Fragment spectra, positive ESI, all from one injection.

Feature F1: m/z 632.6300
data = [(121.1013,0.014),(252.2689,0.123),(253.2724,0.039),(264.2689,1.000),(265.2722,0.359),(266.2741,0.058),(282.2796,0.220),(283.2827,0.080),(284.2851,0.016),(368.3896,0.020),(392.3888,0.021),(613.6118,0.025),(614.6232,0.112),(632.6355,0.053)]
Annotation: Level 3: Cer 18:1;O2/24:0 | C42H83NO3 | [M+H-H2O]+. tR 1465 s.
Peak formulas, by exact mass: m/z 252.2689 C17H34N+; m/z 264.2689 C18H34N+; m/z 282.2796 C18H36NO+; m/z 614.6232 C42H80NO+ (loss of H2O); m/z 632.6355 C42H82NO2+ precursor

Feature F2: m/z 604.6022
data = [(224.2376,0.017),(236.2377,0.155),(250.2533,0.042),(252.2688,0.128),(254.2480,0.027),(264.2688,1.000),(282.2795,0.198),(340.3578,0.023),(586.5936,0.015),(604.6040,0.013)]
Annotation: Fragments are those of a ceramide. Mass fits Cer 18:1;O2/22:0, C40H79NO3, as [M+H-H2O]+. tR 1467 s.
Peak formulas, by exact mass: m/z 236.2377 C16H30N+; m/z 250.2533 C17H32N+; m/z 252.2688 C17H34N+; m/z 264.2688 C18H34N+; m/z 282.2795 C18H36NO+; m/z 604.6040 C40H78NO2+ precursor

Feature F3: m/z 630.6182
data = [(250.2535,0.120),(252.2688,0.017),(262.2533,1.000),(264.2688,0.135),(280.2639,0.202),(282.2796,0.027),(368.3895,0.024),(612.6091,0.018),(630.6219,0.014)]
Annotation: Composition C42H80NO2+; not identified further. Likely class: Fatty Acyls. Confidence 1.00. tR 1474 s.
Peak formulas, by exact mass: m/z 250.2535 C17H32N+; m/z 262.2533 C18H32N+; m/z 264.2688 C18H34N+; m/z 280.2639 C18H34NO+; m/z 630.6219 C42H80NO2+ precursor

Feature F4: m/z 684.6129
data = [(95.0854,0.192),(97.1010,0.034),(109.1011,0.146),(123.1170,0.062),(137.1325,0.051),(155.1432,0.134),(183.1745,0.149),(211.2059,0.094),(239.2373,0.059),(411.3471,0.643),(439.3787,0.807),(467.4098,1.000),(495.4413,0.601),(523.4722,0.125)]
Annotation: Lipid: TG 38:0 (C41H78O6, [M+NH4]+). tR 1510 s.
Peak formulas, by exact mass: m/z 95.0854 C7H11+; m/z 109.1011 C8H13+; m/z 123.1170 C9H15+; m/z 137.1325 C10H17+; m/z 155.1432 C10H19O+; m/z 183.1745 C12H23O+; m/z 211.2059 C14H27O+; m/z 239.2373 C16H31O+; m/z 411.3471 C25H47O4+; m/z 439.3787 C27H51O4+; m/z 467.4098 C29H55O4+; m/z 495.4413 C31H59O4+; m/z 523.4722 C33H63O4+

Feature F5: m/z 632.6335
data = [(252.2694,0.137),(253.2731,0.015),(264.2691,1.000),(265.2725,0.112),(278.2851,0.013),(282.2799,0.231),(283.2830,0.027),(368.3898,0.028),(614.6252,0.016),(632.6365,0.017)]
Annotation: Composition C42H82NO2+; not identified further. Likely class: Sphingolipids. Confidence 1.00. tR 1512 s.
Peak formulas, by exact mass: m/z 252.2694 C17H34N+; m/z 264.2691 C18H34N+; m/z 282.2799 C18H36NO+; m/z 632.6365 C42H82NO2+ precursor

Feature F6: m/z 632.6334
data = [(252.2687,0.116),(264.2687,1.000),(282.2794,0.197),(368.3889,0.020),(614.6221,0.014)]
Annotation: ceramide; Cer 18:1;O2/24:0; C42H83NO3; [M+H-H2O]+. Double-bond positions are not determined. tR 1522 s.
Peak formulas, by exact mass: m/z 252.2687 C17H34N+; m/z 264.2687 C18H34N+; m/z 282.2794 C18H36NO+

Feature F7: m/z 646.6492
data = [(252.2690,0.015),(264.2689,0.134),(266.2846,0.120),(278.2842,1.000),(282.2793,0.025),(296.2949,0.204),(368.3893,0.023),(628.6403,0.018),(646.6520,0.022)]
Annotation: Composition C43H84NO2+; not identified further. Likely class: Sphingolipids. Confidence 0.99. tR 1528 s.
Peak formulas, by exact mass: m/z 264.2689 C18H34N+; m/z 266.2846 C18H36N+; m/z 278.2842 C19H36N+; m/z 296.2949 C19H38NO+; m/z 646.6520 C43H84NO2+ precursor

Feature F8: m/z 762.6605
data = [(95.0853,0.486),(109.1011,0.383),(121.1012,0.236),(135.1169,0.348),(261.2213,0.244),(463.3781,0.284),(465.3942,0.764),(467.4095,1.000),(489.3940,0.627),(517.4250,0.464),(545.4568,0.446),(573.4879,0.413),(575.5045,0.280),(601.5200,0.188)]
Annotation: triacylglycerol; TG 44:3; C47H84O6; [M+NH4]+. tR 1529 s.
Peak formulas, by exact mass: m/z 95.0853 C7H11+; m/z 109.1011 C8H13+; m/z 121.1012 C9H13+; m/z 135.1169 C10H15+; m/z 261.2213 C18H29O+; m/z 463.3781 C29H51O4+; m/z 465.3942 C29H53O4+; m/z 467.4095 C29H55O4+; m/z 489.3940 C31H53O4+; m/z 517.4250 C33H57O4+; m/z 545.4568 C35H61O4+; m/z 573.4879 C37H65O4+; m/z 575.5045 C37H67O4+; m/z 601.5200 C39H69O4+

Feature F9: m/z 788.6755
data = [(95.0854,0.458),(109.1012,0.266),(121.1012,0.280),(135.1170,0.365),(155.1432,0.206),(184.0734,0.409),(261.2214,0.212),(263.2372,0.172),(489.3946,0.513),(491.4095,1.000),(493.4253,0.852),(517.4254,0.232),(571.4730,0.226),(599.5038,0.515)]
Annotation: [M+NH4]+ of TG 46:4, C49H86O6 (rule-based lipid annotation). tR 1531 s.
Peak formulas, by exact mass: m/z 95.0854 C7H11+; m/z 109.1012 C8H13+; m/z 121.1012 C9H13+; m/z 135.1170 C10H15+; m/z 155.1432 C10H19O+; m/z 261.2214 C18H29O+; m/z 263.2372 C18H31O+; m/z 489.3946 C31H53O4+; m/z 491.4095 C31H55O4+; m/z 493.4253 C31H57O4+; m/z 517.4254 C33H57O4+; m/z 571.4730 C37H63O4+; m/z 599.5038 C39H67O4+

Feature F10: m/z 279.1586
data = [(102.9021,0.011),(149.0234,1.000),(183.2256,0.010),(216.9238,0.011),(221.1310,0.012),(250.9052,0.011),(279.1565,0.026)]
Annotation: Likely formula C16H22O4 ([M+H]+, ion C16H23O4+). Likely class: Benzene and substituted derivatives. Confidence 0.95. tR 1535 s.
Structure candidates for C16H22O4 [M+H]+, most likely first: Dibutyl phthalate, CCCCOC(=O)c1ccccc1C(=O)OCCCC (29%); Diisobutyl phthalate, CC(C)COC(=O)c1ccccc1C(=O)OCC(C)C (7%); Octyl hydrogen phthalate, CCCCCCCCOC(=O)c1ccccc1C(=O)O (7%); other (57%)
Peak formulas, by exact mass: m/z 149.0234 C8H5O3+; m/z 279.1565 C16H23O4+ precursor

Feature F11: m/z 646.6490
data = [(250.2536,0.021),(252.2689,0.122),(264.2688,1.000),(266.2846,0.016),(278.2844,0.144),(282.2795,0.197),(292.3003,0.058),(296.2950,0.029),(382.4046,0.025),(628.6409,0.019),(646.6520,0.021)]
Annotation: ceramide; Cer 18:1;O2/25:0; C43H85NO3; [M+H-H2O]+. Double-bond positions are not determined. tR 1538 s.
Peak formulas, by exact mass: m/z 252.2689 C17H34N+; m/z 264.2688 C18H34N+; m/z 278.2844 C19H36N+; m/z 282.2795 C18H36NO+; m/z 292.3003 C20H38N+; m/z 646.6520 C43H84NO2+ precursor

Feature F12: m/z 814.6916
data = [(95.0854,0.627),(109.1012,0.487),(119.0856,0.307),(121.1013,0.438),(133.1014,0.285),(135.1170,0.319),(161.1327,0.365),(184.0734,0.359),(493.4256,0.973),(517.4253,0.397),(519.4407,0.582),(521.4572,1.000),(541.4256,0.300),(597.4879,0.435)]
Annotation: [M+NH4]+ of TG 48:5, C51H88O6 (rule-based lipid annotation). Only the total of carbons and double bonds is known. tR 1548 s.
Peak formulas, by exact mass: m/z 95.0854 C7H11+; m/z 109.1012 C8H13+; m/z 119.0856 C9H11+; m/z 121.1013 C9H13+; m/z 133.1014 C10H13+; m/z 135.1170 C10H15+; m/z 161.1327 C12H17+; m/z 493.4256 C31H57O4+; m/z 517.4253 C33H57O4+; m/z 519.4407 C33H59O4+; m/z 521.4572 C33H61O4+; m/z 541.4256 C35H57O4+; m/z 597.4879 C39H65O4+

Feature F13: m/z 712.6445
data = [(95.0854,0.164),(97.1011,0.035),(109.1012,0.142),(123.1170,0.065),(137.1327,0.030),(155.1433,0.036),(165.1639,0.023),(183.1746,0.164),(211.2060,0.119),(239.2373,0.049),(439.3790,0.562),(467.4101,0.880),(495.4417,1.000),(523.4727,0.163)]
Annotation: Level 3: TG 40:0 | C43H82O6 | [M+NH4]+. tR 1549 s.
Peak formulas, by exact mass: m/z 95.0854 C7H11+; m/z 109.1012 C8H13+; m/z 123.1170 C9H15+; m/z 183.1746 C12H23O+; m/z 211.2060 C14H27O+; m/z 239.2373 C16H31O+; m/z 439.3790 C27H51O4+; m/z 467.4101 C29H55O4+; m/z 495.4417 C31H59O4+; m/z 523.4727 C33H63O4+

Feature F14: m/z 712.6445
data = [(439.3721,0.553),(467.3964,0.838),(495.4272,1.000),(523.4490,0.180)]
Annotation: Composition C43H86NO6+; not identified further. Likely class: Glycerolipids. Confidence 1.00. tR 1550 s.

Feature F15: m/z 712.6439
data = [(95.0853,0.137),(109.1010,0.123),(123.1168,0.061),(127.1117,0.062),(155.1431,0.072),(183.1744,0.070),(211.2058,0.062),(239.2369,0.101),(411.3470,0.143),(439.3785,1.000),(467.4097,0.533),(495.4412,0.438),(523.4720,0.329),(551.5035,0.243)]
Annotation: Lipid: TG 40:0 (C43H82O6, [M+NH4]+). tR 1558 s.
Peak formulas, by exact mass: m/z 95.0853 C7H11+; m/z 109.1010 C8H13+; m/z 123.1168 C9H15+; m/z 127.1117 C8H15O+; m/z 155.1431 C10H19O+; m/z 183.1744 C12H23O+; m/z 211.2058 C14H27O+; m/z 239.2369 C16H31O+; m/z 411.3470 C25H47O4+; m/z 439.3785 C27H51O4+; m/z 467.4097 C29H55O4+; m/z 495.4412 C31H59O4+; m/z 523.4720 C33H63O4+; m/z 551.5035 C35H67O4+

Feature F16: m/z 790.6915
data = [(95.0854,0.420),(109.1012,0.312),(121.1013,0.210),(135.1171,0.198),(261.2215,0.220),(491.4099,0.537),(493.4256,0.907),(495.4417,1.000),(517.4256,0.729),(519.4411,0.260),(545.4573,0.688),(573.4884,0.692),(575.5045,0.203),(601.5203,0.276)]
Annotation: triacylglycerol; TG 46:3; C49H88O6; [M+NH4]+. tR 1567 s.
Peak formulas, by exact mass: m/z 95.0854 C7H11+; m/z 109.1012 C8H13+; m/z 121.1013 C9H13+; m/z 135.1171 C10H15+; m/z 261.2215 C18H29O+; m/z 491.4099 C31H55O4+; m/z 493.4256 C31H57O4+; m/z 495.4417 C31H59O4+; m/z 517.4256 C33H57O4+; m/z 519.4411 C33H59O4+; m/z 545.4573 C35H61O4+; m/z 573.4884 C37H65O4+; m/z 575.5045 C37H67O4+; m/z 601.5203 C39H69O4+

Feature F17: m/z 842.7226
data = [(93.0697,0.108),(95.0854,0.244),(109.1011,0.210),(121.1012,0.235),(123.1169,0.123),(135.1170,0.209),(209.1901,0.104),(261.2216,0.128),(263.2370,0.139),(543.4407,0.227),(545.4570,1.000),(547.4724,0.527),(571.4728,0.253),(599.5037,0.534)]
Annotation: Level 3: TG 50:5 | C53H92O6 | [M+NH4]+. tR 1569 s.
Peak formulas, by exact mass: m/z 93.0697 C7H9+; m/z 95.0854 C7H11+; m/z 109.1011 C8H13+; m/z 121.1012 C9H13+; m/z 123.1169 C9H15+; m/z 135.1170 C10H15+; m/z 209.1901 C14H25O+; m/z 261.2216 C18H29O+; m/z 263.2370 C18H31O+; m/z 543.4407 C35H59O4+; m/z 545.4570 C35H61O4+; m/z 547.4724 C35H63O4+; m/z 571.4728 C37H63O4+; m/z 599.5037 C39H67O4+

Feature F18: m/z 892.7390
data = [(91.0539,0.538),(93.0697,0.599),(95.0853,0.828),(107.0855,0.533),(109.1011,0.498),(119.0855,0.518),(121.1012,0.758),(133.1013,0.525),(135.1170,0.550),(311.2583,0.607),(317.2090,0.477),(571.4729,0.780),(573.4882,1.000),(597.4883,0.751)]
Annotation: triacylglycerol; TG 54:8; C57H94O6; [M+NH4]+. Only the total of carbons and double bonds is known. tR 1570 s.
Peak formulas, by exact mass: m/z 91.0539 C7H7+; m/z 93.0697 C7H9+; m/z 95.0853 C7H11+; m/z 107.0855 C8H11+; m/z 109.1011 C8H13+; m/z 119.0855 C9H11+; m/z 121.1012 C9H13+; m/z 133.1013 C10H13+; m/z 135.1170 C10H15+; m/z 311.2583 C19H35O3+; m/z 571.4729 C37H63O4+; m/z 573.4882 C37H65O4+; m/z 597.4883 C39H65O4+

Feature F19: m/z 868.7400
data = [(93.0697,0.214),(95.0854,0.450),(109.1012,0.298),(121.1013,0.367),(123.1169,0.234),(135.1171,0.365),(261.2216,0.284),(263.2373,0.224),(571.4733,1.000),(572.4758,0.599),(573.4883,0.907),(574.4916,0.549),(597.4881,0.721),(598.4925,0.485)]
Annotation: [M+NH4]+ of TG 52:6, C55H94O6 (rule-based lipid annotation). tR 1574 s.
Peak formulas, by exact mass: m/z 93.0697 C7H9+; m/z 95.0854 C7H11+; m/z 109.1012 C8H13+; m/z 121.1013 C9H13+; m/z 123.1169 C9H15+; m/z 135.1171 C10H15+; m/z 261.2216 C18H29O+; m/z 263.2373 C18H31O+; m/z 571.4733 C37H63O4+; m/z 573.4883 C37H65O4+; m/z 597.4881 C39H65O4+

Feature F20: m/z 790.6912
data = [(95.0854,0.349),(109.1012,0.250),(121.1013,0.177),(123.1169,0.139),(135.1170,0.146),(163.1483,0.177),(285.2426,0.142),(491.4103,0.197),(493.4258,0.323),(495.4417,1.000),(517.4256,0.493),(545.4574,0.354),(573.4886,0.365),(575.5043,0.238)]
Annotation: [M+NH4]+ of TG 46:3, C49H88O6 (rule-based lipid annotation). tR 1577 s.
Peak formulas, by exact mass: m/z 95.0854 C7H11+; m/z 109.1012 C8H13+; m/z 121.1013 C9H13+; m/z 123.1169 C9H15+; m/z 135.1170 C10H15+; m/z 163.1483 C12H19+; m/z 285.2426 C17H33O3+; m/z 491.4103 C31H55O4+; m/z 493.4258 C31H57O4+; m/z 495.4417 C31H59O4+; m/z 517.4256 C33H57O4+; m/z 545.4574 C35H61O4+; m/z 573.4886 C37H65O4+; m/z 575.5043 C37H67O4+

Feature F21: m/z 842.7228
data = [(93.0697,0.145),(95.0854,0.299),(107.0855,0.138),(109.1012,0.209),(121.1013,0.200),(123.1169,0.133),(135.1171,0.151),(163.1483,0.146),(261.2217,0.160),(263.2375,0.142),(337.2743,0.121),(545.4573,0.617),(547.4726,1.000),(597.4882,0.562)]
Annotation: Lipid: TG 50:5 (C53H92O6, [M+NH4]+). tR 1578 s.
Peak formulas, by exact mass: m/z 93.0697 C7H9+; m/z 95.0854 C7H11+; m/z 107.0855 C8H11+; m/z 109.1012 C8H13+; m/z 121.1013 C9H13+; m/z 123.1169 C9H15+; m/z 135.1171 C10H15+; m/z 163.1483 C12H19+; m/z 261.2217 C18H29O+; m/z 263.2375 C18H31O+; m/z 337.2743 C21H37O3+; m/z 545.4573 C35H61O4+; m/z 547.4726 C35H63O4+; m/z 597.4882 C39H65O4+

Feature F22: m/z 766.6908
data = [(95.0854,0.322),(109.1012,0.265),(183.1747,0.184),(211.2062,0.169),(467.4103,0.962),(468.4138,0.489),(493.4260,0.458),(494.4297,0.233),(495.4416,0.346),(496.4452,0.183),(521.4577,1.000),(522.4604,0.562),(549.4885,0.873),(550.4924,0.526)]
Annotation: Level 3: TG 44:1 | C47H88O6 | [M+NH4]+. tR 1588 s.
Peak formulas, by exact mass: m/z 95.0854 C7H11+; m/z 109.1012 C8H13+; m/z 183.1747 C12H23O+; m/z 211.2062 C14H27O+; m/z 467.4103 C29H55O4+; m/z 493.4260 C31H57O4+; m/z 495.4416 C31H59O4+; m/z 521.4577 C33H61O4+; m/z 549.4885 C35H65O4+

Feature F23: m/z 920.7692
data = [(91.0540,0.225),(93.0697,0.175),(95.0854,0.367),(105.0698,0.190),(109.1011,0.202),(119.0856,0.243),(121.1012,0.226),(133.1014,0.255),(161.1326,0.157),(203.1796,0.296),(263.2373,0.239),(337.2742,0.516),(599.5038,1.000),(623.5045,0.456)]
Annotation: [M+NH4]+ of TG 56:8, C59H98O6 (rule-based lipid annotation). Sum composition; the individual chains are not resolved. tR 1595 s.
Peak formulas, by exact mass: m/z 91.0540 C7H7+; m/z 93.0697 C7H9+; m/z 95.0854 C7H11+; m/z 105.0698 C8H9+; m/z 109.1011 C8H13+; m/z 119.0856 C9H11+; m/z 121.1012 C9H13+; m/z 133.1014 C10H13+; m/z 161.1326 C12H17+; m/z 203.1796 C15H23+; m/z 263.2373 C18H31O+; m/z 337.2742 C21H37O3+; m/z 599.5038 C39H67O4+; m/z 623.5045 C41H67O4+

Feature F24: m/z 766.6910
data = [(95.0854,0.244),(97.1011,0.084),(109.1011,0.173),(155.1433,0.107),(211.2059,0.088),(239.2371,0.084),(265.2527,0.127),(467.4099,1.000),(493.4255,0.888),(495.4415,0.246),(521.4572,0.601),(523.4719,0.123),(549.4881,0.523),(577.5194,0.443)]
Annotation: Level 3: TG 44:1 | C47H88O6 | [M+NH4]+. tR 1596 s.
Peak formulas, by exact mass: m/z 95.0854 C7H11+; m/z 97.1011 C7H13+; m/z 109.1011 C8H13+; m/z 155.1433 C10H19O+; m/z 211.2059 C14H27O+; m/z 239.2371 C16H31O+; m/z 265.2527 C18H33O+; m/z 467.4099 C29H55O4+; m/z 493.4255 C31H57O4+; m/z 495.4415 C31H59O4+; m/z 521.4572 C33H61O4+; m/z 523.4719 C33H63O4+; m/z 549.4881 C35H65O4+; m/z 577.5194 C37H69O4+

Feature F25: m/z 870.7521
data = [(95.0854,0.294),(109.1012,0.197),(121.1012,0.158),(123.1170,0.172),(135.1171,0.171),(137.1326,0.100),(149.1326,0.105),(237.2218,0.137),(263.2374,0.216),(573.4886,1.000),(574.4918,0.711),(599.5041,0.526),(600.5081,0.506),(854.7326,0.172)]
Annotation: [M+NH4]+ of TG 52:5, C55H96O6 (rule-based lipid annotation). tR 1600 s.
Peak formulas, by exact mass: m/z 95.0854 C7H11+; m/z 109.1012 C8H13+; m/z 121.1012 C9H13+; m/z 123.1170 C9H15+; m/z 135.1171 C10H15+; m/z 137.1326 C10H17+; m/z 149.1326 C11H17+; m/z 237.2218 C16H29O+; m/z 263.2374 C18H31O+; m/z 573.4886 C37H65O4+; m/z 599.5041 C39H67O4+; m/z 854.7326 C55H98O6+•

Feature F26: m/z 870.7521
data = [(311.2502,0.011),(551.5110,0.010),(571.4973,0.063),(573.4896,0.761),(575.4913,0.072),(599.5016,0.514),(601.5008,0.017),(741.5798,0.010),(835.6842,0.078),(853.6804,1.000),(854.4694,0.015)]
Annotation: Lipid: TG 52:5 (C55H96O6, [M+NH4]+). Sum composition; the individual chains are not resolved. tR 1600 s.
Peak formulas, by exact mass: m/z 573.4896 C37H65O4+; m/z 599.5016 C39H67O4+

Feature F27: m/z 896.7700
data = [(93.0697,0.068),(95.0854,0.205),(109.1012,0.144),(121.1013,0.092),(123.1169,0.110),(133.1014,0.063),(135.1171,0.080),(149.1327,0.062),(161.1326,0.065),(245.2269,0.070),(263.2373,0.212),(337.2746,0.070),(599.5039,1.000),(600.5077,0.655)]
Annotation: triacylglycerol; TG 54:6; C57H98O6; [M+NH4]+. Only the total of carbons and double bonds is known. tR 1604 s.
Peak formulas, by exact mass: m/z 93.0697 C7H9+; m/z 95.0854 C7H11+; m/z 109.1012 C8H13+; m/z 121.1013 C9H13+; m/z 123.1169 C9H15+; m/z 133.1014 C10H13+; m/z 135.1171 C10H15+; m/z 149.1327 C11H17+; m/z 161.1326 C12H17+; m/z 245.2269 C18H29+; m/z 263.2373 C18H31O+; m/z 337.2746 C21H37O3+; m/z 599.5039 C39H67O4+

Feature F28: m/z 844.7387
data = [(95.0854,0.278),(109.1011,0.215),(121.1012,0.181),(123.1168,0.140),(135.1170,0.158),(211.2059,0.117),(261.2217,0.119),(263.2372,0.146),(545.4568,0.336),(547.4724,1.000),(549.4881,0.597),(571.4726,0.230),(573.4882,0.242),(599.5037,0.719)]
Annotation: Lipid: TG 50:4 (C53H94O6, [M+NH4]+). tR 1605 s.
Peak formulas, by exact mass: m/z 95.0854 C7H11+; m/z 109.1011 C8H13+; m/z 121.1012 C9H13+; m/z 123.1168 C9H15+; m/z 135.1170 C10H15+; m/z 211.2059 C14H27O+; m/z 261.2217 C18H29O+; m/z 263.2372 C18H31O+; m/z 545.4568 C35H61O4+; m/z 547.4724 C35H63O4+; m/z 549.4881 C35H65O4+; m/z 571.4726 C37H63O4+; m/z 573.4882 C37H65O4+; m/z 599.5037 C39H67O4+

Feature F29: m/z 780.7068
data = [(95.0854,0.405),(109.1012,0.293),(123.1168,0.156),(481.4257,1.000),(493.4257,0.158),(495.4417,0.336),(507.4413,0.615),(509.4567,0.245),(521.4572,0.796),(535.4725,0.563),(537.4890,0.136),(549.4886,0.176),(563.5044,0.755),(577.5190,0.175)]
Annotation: Level 3: TG 45:1 | C48H90O6 | [M+NH4]+. tR 1609 s.
Peak formulas, by exact mass: m/z 95.0854 C7H11+; m/z 109.1012 C8H13+; m/z 123.1168 C9H15+; m/z 481.4257 C30H57O4+; m/z 493.4257 C31H57O4+; m/z 495.4417 C31H59O4+; m/z 507.4413 C32H59O4+; m/z 509.4567 C32H61O4+; m/z 521.4572 C33H61O4+; m/z 535.4725 C34H63O4+; m/z 537.4890 C34H65O4+; m/z 549.4886 C35H65O4+; m/z 563.5044 C36H67O4+; m/z 577.5190 C37H69O4+

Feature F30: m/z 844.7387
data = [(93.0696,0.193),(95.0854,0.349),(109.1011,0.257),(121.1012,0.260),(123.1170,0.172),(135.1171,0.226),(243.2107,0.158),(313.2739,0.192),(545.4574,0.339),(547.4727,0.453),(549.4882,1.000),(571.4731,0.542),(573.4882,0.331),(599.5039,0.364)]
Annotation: Lipid: TG 50:4 (C53H94O6, [M+NH4]+). tR 1614 s.
Peak formulas, by exact mass: m/z 93.0696 C7H9+; m/z 95.0854 C7H11+; m/z 109.1011 C8H13+; m/z 121.1012 C9H13+; m/z 123.1170 C9H15+; m/z 135.1171 C10H15+; m/z 243.2107 C18H27+; m/z 313.2739 C19H37O3+; m/z 545.4574 C35H61O4+; m/z 547.4727 C35H63O4+; m/z 549.4882 C35H65O4+; m/z 571.4731 C37H63O4+; m/z 573.4882 C37H65O4+; m/z 599.5039 C39H67O4+

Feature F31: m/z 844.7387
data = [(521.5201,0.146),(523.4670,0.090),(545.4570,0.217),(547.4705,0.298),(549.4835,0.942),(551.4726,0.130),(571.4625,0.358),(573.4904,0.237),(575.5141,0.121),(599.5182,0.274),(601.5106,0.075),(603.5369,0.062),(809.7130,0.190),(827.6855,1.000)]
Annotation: Lipid: TG 50:4 (C53H94O6, [M+NH4]+). tR 1615 s.
Peak formulas, by exact mass: m/z 545.4570 C35H61O4+; m/z 547.4705 C35H63O4+; m/z 603.5369 C39H71O4+

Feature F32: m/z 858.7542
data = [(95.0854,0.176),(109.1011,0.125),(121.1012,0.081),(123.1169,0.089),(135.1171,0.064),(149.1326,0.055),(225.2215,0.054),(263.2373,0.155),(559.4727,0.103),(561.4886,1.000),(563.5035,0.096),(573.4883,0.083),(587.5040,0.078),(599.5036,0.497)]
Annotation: Lipid: TG 51:4 (C54H96O6, [M+NH4]+). tR 1617 s.
Peak formulas, by exact mass: m/z 95.0854 C7H11+; m/z 109.1011 C8H13+; m/z 121.1012 C9H13+; m/z 123.1169 C9H15+; m/z 135.1171 C10H15+; m/z 149.1326 C11H17+; m/z 225.2215 C15H29O+; m/z 263.2373 C18H31O+; m/z 559.4727 C36H63O4+; m/z 561.4886 C36H65O4+; m/z 563.5035 C36H67O4+; m/z 573.4883 C37H65O4+; m/z 587.5040 C38H67O4+; m/z 599.5036 C39H67O4+

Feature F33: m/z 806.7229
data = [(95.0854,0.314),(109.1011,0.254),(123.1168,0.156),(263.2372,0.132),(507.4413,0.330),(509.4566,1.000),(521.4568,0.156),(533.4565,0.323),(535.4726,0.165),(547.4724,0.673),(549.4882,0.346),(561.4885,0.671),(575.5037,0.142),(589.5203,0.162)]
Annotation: Lipid: TG 47:2 (C50H92O6, [M+NH4]+). tR 1617 s.
Peak formulas, by exact mass: m/z 95.0854 C7H11+; m/z 109.1011 C8H13+; m/z 123.1168 C9H15+; m/z 263.2372 C18H31O+; m/z 507.4413 C32H59O4+; m/z 509.4566 C32H61O4+; m/z 521.4568 C33H61O4+; m/z 533.4565 C34H61O4+; m/z 535.4726 C34H63O4+; m/z 547.4724 C35H63O4+; m/z 549.4882 C35H65O4+; m/z 561.4885 C36H65O4+; m/z 575.5037 C37H67O4+; m/z 589.5203 C38H69O4+

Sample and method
Species: Homo sapiens
MS platform: LTQ Velos ETD
Clinical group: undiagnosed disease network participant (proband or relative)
Material: blood plasma
Method: LC-MS/MS lipidomics, positive mode
Dataset: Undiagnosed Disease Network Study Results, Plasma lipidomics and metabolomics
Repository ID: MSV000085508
